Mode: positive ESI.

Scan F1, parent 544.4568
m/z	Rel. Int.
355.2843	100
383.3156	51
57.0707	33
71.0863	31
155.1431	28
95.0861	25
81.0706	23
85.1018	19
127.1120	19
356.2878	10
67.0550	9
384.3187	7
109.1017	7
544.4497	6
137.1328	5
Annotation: Ion C31H62NO6+, likely [M+NH4]+ of C31H58O6; structure open. Likely class: Glycerolipids. Elutes at 7.2 min.
Fragment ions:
  57.0707 C4H9+
  67.0550 C5H7+
  71.0863 C5H11+
  81.0706 C6H9+
  85.1018 C6H13+
  95.0861 C7H11+
  109.1017 C8H13+
  127.1120 C8H15O+
  137.1328 C10H17+
  155.1431 C10H19O+
  355.2843 C21H39O4+ (C10H23NO2 lost)
  383.3156 C23H43O4+ (C8H19NO2 lost)

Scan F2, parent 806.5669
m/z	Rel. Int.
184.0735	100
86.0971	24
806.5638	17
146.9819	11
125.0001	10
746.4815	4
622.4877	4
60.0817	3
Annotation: Lipid PC 38:6 (C46H80NO8P, [M+H]+); chains and positions are not fixed. Elutes at 7.2 min.
Fragment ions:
  86.0971 C5H12N+
  125.0001 C2H6O4P+
  184.0735 C5H15NO4P+
  806.5638 precursor

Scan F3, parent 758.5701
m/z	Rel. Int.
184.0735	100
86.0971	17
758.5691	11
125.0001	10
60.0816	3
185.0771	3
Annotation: [M+H]+ of PC 34:2, C42H80NO8P (rule-based lipid annotation). Elutes at 7.2 min.
Fragment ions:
  86.0971 C5H12N+
  125.0001 C2H6O4P+
  184.0735 C5H15NO4P+
  758.5691 precursor

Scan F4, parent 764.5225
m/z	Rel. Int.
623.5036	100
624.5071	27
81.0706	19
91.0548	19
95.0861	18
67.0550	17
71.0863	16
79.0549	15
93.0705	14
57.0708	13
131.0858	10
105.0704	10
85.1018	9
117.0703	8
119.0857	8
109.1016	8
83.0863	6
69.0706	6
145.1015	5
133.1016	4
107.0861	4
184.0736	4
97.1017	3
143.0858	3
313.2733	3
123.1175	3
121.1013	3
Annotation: [M+H]+ of PE 38:6, C43H74NO8P (rule-based lipid annotation). Sum composition; the individual chains are not resolved. Elutes at 7.2 min.
Fragment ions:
  57.0708 C4H9+
  67.0550 C5H7+
  69.0706 C5H9+
  71.0863 C5H11+
  79.0549 C6H7+
  81.0706 C6H9+
  83.0863 C6H11+
  85.1018 C6H13+
  91.0548 C7H7+
  93.0705 C7H9+
  95.0861 C7H11+
  105.0704 C8H9+
  107.0861 C8H11+
  109.1016 C8H13+
  117.0703 C9H9+
  119.0857 C9H11+
  131.0858 C10H11+
  133.1016 C10H13+
  145.1015 C11H13+

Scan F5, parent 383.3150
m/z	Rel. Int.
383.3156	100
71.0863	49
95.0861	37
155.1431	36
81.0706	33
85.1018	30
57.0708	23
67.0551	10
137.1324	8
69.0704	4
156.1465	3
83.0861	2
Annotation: The ion is C23H43O4+. Likely class: Glycerolipids. May be an in-source fragment. Elutes at 7.3 min.
Fragment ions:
  57.0708 C4H9+
  67.0551 C5H7+
  69.0704 C5H9+
  71.0863 C5H11+
  81.0706 C6H9+
  85.1018 C6H13+
  95.0861 C7H11+
  137.1324 C10H17+
  155.1431 C10H19O+
  383.3156 precursor

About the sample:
Sample origin: Homo sapiens
Study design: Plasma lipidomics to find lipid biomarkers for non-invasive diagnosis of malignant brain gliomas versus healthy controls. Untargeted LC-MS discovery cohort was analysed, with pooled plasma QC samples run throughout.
This injection: extract: chloroform/methanol (2:1); material: plasma
Study: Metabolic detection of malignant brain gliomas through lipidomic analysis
